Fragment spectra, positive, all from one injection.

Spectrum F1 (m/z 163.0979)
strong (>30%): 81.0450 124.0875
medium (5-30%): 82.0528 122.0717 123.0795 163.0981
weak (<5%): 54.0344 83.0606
The ion is C8H11N4+. Elutes at 407 s.
Peak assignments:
- 54.0344 = C3H4N+ loss of C5H7N3
- 81.0450 = C4H5N2+ loss of C4H6N2
- 83.0606 = C4H7N2+ loss of C4H4N2
- 122.0717 = C6H8N3+ loss of C2H3N
- 123.0795 = C6H9N3+•
- 124.0875 = C6H10N3+ loss of C2HN
- 163.0981 = C8H11N4+ (precursor)

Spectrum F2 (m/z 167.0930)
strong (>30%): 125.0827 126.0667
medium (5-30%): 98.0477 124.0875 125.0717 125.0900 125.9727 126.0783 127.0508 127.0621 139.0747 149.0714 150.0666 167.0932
The ion is C7H11N4O+. Elutes at 408 s.
Peak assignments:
- 124.0875 = C6H10N3+ loss of HNCO
- 125.0717 = C6H9N2O+ loss of CH2N2
- 125.0827 = C5H9N4+ loss of C2H2O
- 126.0667 = C5H8N3O+ loss of C2H3N
- 127.0621 = C4H7N4O+ loss of C3H4
- 150.0666 = C7H8N3O+ loss of NH3
- 167.0932 = C7H11N4O+ (precursor)

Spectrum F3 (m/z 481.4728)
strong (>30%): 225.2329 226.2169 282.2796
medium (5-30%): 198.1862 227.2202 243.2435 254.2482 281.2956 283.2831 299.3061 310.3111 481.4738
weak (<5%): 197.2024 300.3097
C30H61N2O2+; most likely C30H60N2O2 as [M+H]+. No structure assigned. Elutes at 410 s.
Peak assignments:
- 197.2024 = C12H25N2+
- 198.1862 = C12H24NO+
- 225.2329 = C14H29N2+
- 226.2169 = C14H28NO+
- 243.2435 = C14H31N2O+
- 254.2482 = C16H32NO+
- 281.2956 = C18H37N2+
- 282.2796 = C18H36NO+ loss of C12H25NO
- 299.3061 = C18H39N2O+ loss of C12H22O
- 310.3111 = C20H40NO+ loss of C10H21NO
- 481.4738 = C30H61N2O2+ (precursor)
Ranked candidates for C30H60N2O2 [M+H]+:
- CCCCCCCCCCCCCCCC(=O)NCCNC(=O)CCCCCCCCCCC (in silico) (0.18)
- something else (0.82)

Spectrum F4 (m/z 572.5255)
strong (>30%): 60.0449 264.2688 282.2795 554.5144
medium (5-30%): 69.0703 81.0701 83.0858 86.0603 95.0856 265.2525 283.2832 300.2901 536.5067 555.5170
C34H70NO5+; most likely C34H69NO5 as [M+H]+. No structure assigned. Likely class: Sphingolipids. Elutes at 412 s.
Peak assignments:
- 60.0449 = C2H6NO+
- 69.0703 = C5H9+
- 81.0701 = C6H9+
- 83.0858 = C6H11+
- 86.0603 = C4H8NO+
- 95.0856 = C7H11+
- 264.2688 = C18H34N+
- 265.2525 = C18H33O+
- 282.2795 = C18H36NO+
- 300.2901 = C18H38NO2+
- 536.5067 = C34H66NO3+ loss of 2 H2O
- 554.5144 = C34H68NO4+ loss of H2O

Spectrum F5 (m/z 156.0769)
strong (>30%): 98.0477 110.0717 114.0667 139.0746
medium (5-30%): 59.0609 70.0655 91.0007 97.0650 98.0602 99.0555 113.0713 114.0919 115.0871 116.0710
C6H10N3O2+; most likely C6H9N3O2 as [M+H]+. No structure assigned. Elutes at 414 s.
Peak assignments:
- 59.0609 = C2H7N2+ loss of C4H3NO2
- 70.0655 = C4H8N+ loss of C2H2N2O2
- 98.0602 = C5H8NO+ loss of CH2N2O
- 99.0555 = C4H7N2O+ loss of C2H3NO
- 110.0717 = C5H8N3+ loss of CH2O2
- 113.0713 = C5H9N2O+ loss of HNCO
- 114.0667 = C4H8N3O+ loss of C2H2O
- 116.0710 = C5H10NO2+ loss of CN2
- 139.0746 = C6H9N3O+•

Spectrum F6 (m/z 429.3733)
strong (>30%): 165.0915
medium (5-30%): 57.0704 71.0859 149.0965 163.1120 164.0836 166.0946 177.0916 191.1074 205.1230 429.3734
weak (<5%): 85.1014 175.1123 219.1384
The ion is C29H49O2+. Likely class: Prenol lipids. Elutes at 418 s.
Peak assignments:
- 57.0704 = C4H9+
- 71.0859 = C5H11+
- 85.1014 = C6H13+
- 149.0965 = C10H13O+
- 163.1120 = C11H15O+
- 164.0836 = C10H12O2+•
- 165.0915 = C10H13O2+
- 175.1123 = C12H15O+
- 177.0916 = C11H13O2+
- 191.1074 = C12H15O2+
- 205.1230 = C13H17O2+
- 429.3734 = C29H49O2+ (precursor)
Ranked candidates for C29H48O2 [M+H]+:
- Cc1c(C)c2c(c(C)c1O)CCC(C)(C=CCC(C)CCCC(C)CCCC(C)C)O2 (0.26)
- something else (0.74)

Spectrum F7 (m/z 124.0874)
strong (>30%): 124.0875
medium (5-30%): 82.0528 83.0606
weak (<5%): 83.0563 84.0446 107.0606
The ion is C6H10N3+. Elutes at 421 s.
Peak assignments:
- 83.0606 = C4H7N2+ loss of C2H3N
- 107.0606 = C6H7N2+ loss of NH3
- 124.0875 = C6H10N3+ (precursor)

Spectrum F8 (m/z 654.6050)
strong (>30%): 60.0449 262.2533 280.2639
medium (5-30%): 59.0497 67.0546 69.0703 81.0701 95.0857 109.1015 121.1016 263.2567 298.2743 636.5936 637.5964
The ion is C40H80NO5+. Likely class: Sphingolipids. Elutes at 430 s.
Peak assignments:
- 59.0497 = C3H7O+
- 60.0449 = C2H6NO+
- 67.0546 = C5H7+
- 69.0703 = C5H9+
- 81.0701 = C6H9+
- 95.0857 = C7H11+
- 109.1015 = C8H13+
- 121.1016 = C9H13+
- 262.2533 = C18H32N+
- 280.2639 = C18H34NO+
- 298.2743 = C18H36NO2+
- 636.5936 = C40H78NO4+ loss of H2O

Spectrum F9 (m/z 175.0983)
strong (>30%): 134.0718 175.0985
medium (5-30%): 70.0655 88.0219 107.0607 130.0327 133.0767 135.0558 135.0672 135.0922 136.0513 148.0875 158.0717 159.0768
The ion is C9H11N4+. Elutes at 433 s.
Peak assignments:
- 70.0655 = C4H8N+ loss of C5H3N3
- 107.0607 = C6H7N2+ loss of C3H4N2
- 133.0767 = C8H9N2+ loss of CH2N2
- 134.0718 = C7H8N3+ loss of C2H3N
- 135.0672 = C6H7N4+ loss of C3H4
- 135.0922 = C8H11N2+ loss of CN2
- 148.0875 = C8H10N3+ loss of HCN
- 158.0717 = C9H8N3+ loss of NH3
- 175.0985 = C9H11N4+ (precursor)

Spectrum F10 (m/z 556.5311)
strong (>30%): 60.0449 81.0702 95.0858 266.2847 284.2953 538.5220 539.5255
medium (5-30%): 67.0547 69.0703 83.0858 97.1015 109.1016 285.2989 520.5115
C34H70NO4+; most likely C34H69NO4 as [M+H]+. No structure assigned. Likely class: Sphingolipids. Elutes at 434 s.
Peak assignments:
- 60.0449 = C2H6NO+
- 67.0547 = C5H7+
- 69.0703 = C5H9+
- 81.0702 = C6H9+
- 83.0858 = C6H11+
- 95.0858 = C7H11+
- 97.1015 = C7H13+
- 109.1016 = C8H13+
- 266.2847 = C18H36N+
- 284.2953 = C18H38NO+
- 520.5115 = C34H66NO2+ loss of 2 H2O
- 538.5220 = C34H68NO3+ loss of H2O

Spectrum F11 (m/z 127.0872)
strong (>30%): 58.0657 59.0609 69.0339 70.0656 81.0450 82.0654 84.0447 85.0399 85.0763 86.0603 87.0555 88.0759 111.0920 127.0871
The ion is C6H11N2O+. Elutes at 435 s.
Peak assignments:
- 58.0657 = C3H8N+ loss of C3H3NO
- 59.0609 = C2H7N2+ loss of C4H4O
- 69.0339 = C4H5O+ loss of C2H6N2
- 70.0656 = C4H8N+ loss of C2H3NO
- 81.0450 = C4H5N2+ loss of C2H6O
- 82.0654 = C5H8N+ loss of CH3NO
- 84.0447 = C4H6NO+ loss of C2H5N
- 85.0399 = C3H5N2O+ loss of C3H6
- 85.0763 = C4H9N2+ loss of C2H2O
- 86.0603 = C4H8NO+ loss of C2H3N
- 87.0555 = C3H7N2O+ loss of C3H4
- 88.0759 = C4H10NO+ loss of C2HN
- 127.0871 = C6H11N2O+ (precursor)

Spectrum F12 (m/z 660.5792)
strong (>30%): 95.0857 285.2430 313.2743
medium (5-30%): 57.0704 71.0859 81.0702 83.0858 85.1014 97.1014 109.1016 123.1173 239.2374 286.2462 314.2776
C38H78NO7+; most likely C38H74O7 as [M+NH4]+. No structure assigned. Likely class: Glycerolipids. Elutes at 439 s.
Peak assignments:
- 57.0704 = C4H9+
- 71.0859 = C5H11+
- 81.0702 = C6H9+
- 83.0858 = C6H11+
- 85.1014 = C6H13+
- 95.0857 = C7H11+
- 97.1014 = C7H13+
- 109.1016 = C8H13+
- 123.1173 = C9H15+
- 239.2374 = C16H31O+
- 285.2430 = C17H33O3+
- 313.2743 = C19H37O3+

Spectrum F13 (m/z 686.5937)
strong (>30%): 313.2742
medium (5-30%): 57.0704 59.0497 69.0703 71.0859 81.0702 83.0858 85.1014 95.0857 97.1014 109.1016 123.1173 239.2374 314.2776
Tentative composition C40H80NO7+. Elutes at 442 s.
Peak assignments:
- 57.0704 = C4H9+
- 59.0497 = C3H7O+
- 69.0703 = C5H9+
- 71.0859 = C5H11+
- 81.0702 = C6H9+
- 83.0858 = C6H11+
- 85.1014 = C6H13+
- 95.0857 = C7H11+
- 97.1014 = C7H13+
- 109.1016 = C8H13+
- 123.1173 = C9H15+
- 239.2374 = C16H31O+
- 313.2742 = C19H37O3+

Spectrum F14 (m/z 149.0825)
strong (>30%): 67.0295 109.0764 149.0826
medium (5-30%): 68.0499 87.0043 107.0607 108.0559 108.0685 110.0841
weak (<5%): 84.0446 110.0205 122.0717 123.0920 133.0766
The ion is C7H9N4+. Elutes at 444 s.
Peak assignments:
- 67.0295 = C3H3N2+ loss of C4H6N2
- 68.0499 = C4H6N+ loss of C3H3N3
- 107.0607 = C6H7N2+ loss of CH2N2
- 108.0559 = C5H6N3+ loss of C2H3N
- 108.0685 = C6H8N2+•
- 109.0764 = C6H9N2+ loss of CN2
- 122.0717 = C6H8N3+ loss of HCN
- 149.0826 = C7H9N4+ (precursor)

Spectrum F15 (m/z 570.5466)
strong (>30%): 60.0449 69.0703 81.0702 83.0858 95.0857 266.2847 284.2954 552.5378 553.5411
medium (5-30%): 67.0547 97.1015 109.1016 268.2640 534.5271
C35H72NO4+; most likely C35H71NO4 as [M+H]+. No structure assigned. Likely class: Sphingolipids. Elutes at 445 s.
Peak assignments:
- 60.0449 = C2H6NO+
- 67.0547 = C5H7+
- 69.0703 = C5H9+
- 81.0702 = C6H9+
- 83.0858 = C6H11+
- 95.0857 = C7H11+
- 97.1015 = C7H13+
- 109.1016 = C8H13+
- 266.2847 = C18H36N+
- 268.2640 = C17H34NO+
- 284.2954 = C18H38NO+
- 534.5271 = C35H68NO2+ loss of 2 H2O
- 552.5378 = C35H70NO3+ loss of H2O

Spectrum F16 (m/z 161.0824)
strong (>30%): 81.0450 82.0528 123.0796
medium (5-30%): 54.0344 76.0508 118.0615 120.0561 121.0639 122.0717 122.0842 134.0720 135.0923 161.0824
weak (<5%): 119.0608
The ion is C8H9N4+. Elutes at 448 s.
Peak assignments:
- 54.0344 = C3H4N+ loss of C5H5N3
- 81.0450 = C4H5N2+ loss of C4H4N2
- 120.0561 = C6H6N3+ loss of C2H3N
- 121.0639 = C6H7N3+•
- 122.0717 = C6H8N3+ loss of C2HN
- 134.0720 = C7H8N3+ loss of HCN
- 161.0824 = C8H9N4+ (precursor)

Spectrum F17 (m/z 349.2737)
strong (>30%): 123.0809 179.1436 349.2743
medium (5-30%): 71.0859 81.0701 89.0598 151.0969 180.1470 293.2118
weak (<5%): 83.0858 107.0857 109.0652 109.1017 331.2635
Precursor ion composition C22H37O3+; no structure assigned. Elutes at 450 s.
Peak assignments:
- 71.0859 = C5H11+
- 81.0701 = C6H9+
- 83.0858 = C6H11+
- 107.0857 = C8H11+
- 109.0652 = C7H9O+
- 109.1017 = C8H13+
- 123.0809 = C8H11O+
- 179.1436 = C12H19O+ loss of C10H18O2
- 293.2118 = C18H29O3+ loss of C4H8
- 331.2635 = C22H35O2+ loss of H2O
- 349.2743 = C22H37O3+ (precursor)

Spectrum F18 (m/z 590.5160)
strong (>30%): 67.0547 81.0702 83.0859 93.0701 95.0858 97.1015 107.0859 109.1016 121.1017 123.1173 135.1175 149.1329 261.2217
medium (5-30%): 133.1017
Tentative composition C37H68NO4+. Elutes at 456 s.
Peak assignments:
- 67.0547 = C5H7+
- 81.0702 = C6H9+
- 83.0859 = C6H11+
- 93.0701 = C7H9+
- 95.0858 = C7H11+
- 97.1015 = C7H13+
- 107.0859 = C8H11+
- 109.1016 = C8H13+
- 121.1017 = C9H13+
- 123.1173 = C9H15+
- 133.1017 = C10H13+
- 135.1175 = C10H15+
- 149.1329 = C11H17+
- 261.2217 = C18H29O+

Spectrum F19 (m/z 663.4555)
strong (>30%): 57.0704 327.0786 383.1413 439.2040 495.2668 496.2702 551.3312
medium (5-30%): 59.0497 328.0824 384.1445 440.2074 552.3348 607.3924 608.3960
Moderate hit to Tris(2,4-di-tert-butylphenyl)phosphate, CC(C)(C)c1ccc(OP(=O)(Oc2ccc(C(C)(C)C)cc2C(C)(C)C)Oc2ccc(C(C)(C)C)cc2C(C)(C)C)c(C(C)(C)C)c1; C42H63O4P as [M+H]+. The formula is firmer than the structure. Belongs to Organic acids and derivatives > Organic phosphoric acids and derivatives. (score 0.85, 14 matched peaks). Elutes at 457 s.
Peak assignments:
- 327.0786 = C18H16O4P+
- 383.1413 = C22H24O4P+
- 439.2040 = C26H32O4P+
- 495.2668 = C30H40O4P+ loss of C12H24
- 551.3312 = C34H48O4P+ loss of C8H16
- 607.3924 = C38H56O4P+ loss of C4H8

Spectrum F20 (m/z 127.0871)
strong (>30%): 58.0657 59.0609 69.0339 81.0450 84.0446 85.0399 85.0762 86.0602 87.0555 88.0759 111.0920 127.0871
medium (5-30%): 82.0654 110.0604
The ion is C6H11N2O+. Elutes at 457 s.
Peak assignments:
- 58.0657 = C3H8N+ loss of C3H3NO
- 59.0609 = C2H7N2+ loss of C4H4O
- 69.0339 = C4H5O+ loss of C2H6N2
- 81.0450 = C4H5N2+ loss of C2H6O
- 82.0654 = C5H8N+ loss of CH3NO
- 84.0446 = C4H6NO+ loss of C2H5N
- 85.0399 = C3H5N2O+ loss of C3H6
- 85.0762 = C4H9N2+ loss of C2H2O
- 86.0602 = C4H8NO+ loss of C2H3N
- 87.0555 = C3H7N2O+ loss of C3H4
- 88.0759 = C4H10NO+ loss of C2HN
- 110.0604 = C6H8NO+ loss of NH3
- 127.0871 = C6H11N2O+ (precursor)

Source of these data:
Source: Mus musculus
Mass spectrometer: Q-Exactive
Sample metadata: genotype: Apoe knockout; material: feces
Project: ApoEKO IHC mousegut
